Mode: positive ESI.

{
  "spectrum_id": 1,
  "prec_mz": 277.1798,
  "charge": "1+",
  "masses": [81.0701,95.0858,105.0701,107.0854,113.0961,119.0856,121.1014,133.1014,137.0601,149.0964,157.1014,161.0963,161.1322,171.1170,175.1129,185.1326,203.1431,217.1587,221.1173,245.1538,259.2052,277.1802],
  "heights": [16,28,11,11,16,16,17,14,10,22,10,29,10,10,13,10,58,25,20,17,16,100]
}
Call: Ion formula C17H25O3+; adduct and structure open. (p = 1.00). It comes off at 10.5 min.
Peaks:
- m/z 277.1802 C17H25O3+ (precursor)
- m/z 245.1538 C16H21O2+
- m/z 221.1173 C13H17O3+
- m/z 217.1587 C15H21O+
- m/z 203.1431 C14H19O+
- m/z 185.1326 C14H17+
- m/z 175.1129 C12H15O+
- m/z 171.1170 C13H15+
- m/z 161.1322 C12H17+
- m/z 161.0963 C11H13O+
- m/z 157.1014 C12H13+
- m/z 149.0964 C10H13O+
- m/z 137.0601 C8H9O2+
- m/z 133.1014 C10H13+
- m/z 121.1014 C9H13+
- m/z 119.0856 C9H11+
- m/z 113.0961 C7H13O+
- m/z 107.0854 C8H11+
- m/z 105.0701 C8H9+
- m/z 95.0858 C7H11+
- m/z 81.0701 C6H9+

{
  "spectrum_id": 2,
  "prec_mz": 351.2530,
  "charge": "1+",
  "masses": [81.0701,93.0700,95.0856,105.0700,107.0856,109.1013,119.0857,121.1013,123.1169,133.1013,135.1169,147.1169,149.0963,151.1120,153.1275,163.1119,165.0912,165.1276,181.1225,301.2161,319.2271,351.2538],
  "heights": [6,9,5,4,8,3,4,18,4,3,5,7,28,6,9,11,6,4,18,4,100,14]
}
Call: Likely formula C21H34O4 ([M+H]+, ion C21H35O4+). (p = 0.75). It comes off at 10.5 min.
Peaks:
- m/z 351.2538 C21H35O4+ (precursor)
- m/z 319.2271 C20H31O3+
- m/z 181.1225 C11H17O2+
- m/z 165.1276 C11H17O+
- m/z 165.0912 C10H13O2+
- m/z 163.1119 C11H15O+
- m/z 153.1275 C10H17O+
- m/z 151.1120 C10H15O+
- m/z 149.0963 C10H13O+
- m/z 147.1169 C11H15+
- m/z 135.1169 C10H15+
- m/z 121.1013 C9H13+
- m/z 107.0856 C8H11+
- m/z 95.0856 C7H11+
- m/z 93.0700 C7H9+
- m/z 81.0701 C6H9+

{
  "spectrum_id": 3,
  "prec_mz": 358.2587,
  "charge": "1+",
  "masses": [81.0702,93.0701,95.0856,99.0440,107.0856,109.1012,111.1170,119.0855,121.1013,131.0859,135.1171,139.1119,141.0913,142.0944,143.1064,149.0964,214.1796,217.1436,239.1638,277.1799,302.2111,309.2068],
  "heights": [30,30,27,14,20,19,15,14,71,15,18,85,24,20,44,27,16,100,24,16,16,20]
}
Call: Ion formula C19H36NO5+; adduct and structure open. (p = 0.91). It comes off at 10.5 min.
Peaks:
- m/z 309.2068 C18H29O4+
- m/z 277.1799 C17H25O3+
- m/z 239.1638 C14H23O3+
- m/z 217.1436 C11H21O4+
- m/z 214.1796 C12H24NO2+
- m/z 149.0964 C10H13O+
- m/z 143.1064 C8H15O2+
- m/z 141.0913 C8H13O2+
- m/z 139.1119 C9H15O+
- m/z 135.1171 C10H15+
- m/z 131.0859 C10H11+
- m/z 121.1013 C9H13+
- m/z 119.0855 C9H11+
- m/z 111.1170 C8H15+
- m/z 109.1012 C8H13+
- m/z 107.0856 C8H11+
- m/z 99.0440 C5H7O2+
- m/z 95.0856 C7H11+
- m/z 93.0701 C7H9+
- m/z 81.0702 C6H9+

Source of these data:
Source given for the study: Ocean Environmental Samples
Acquired on: Q Exactive
Sample: method: Q Exactive
Study: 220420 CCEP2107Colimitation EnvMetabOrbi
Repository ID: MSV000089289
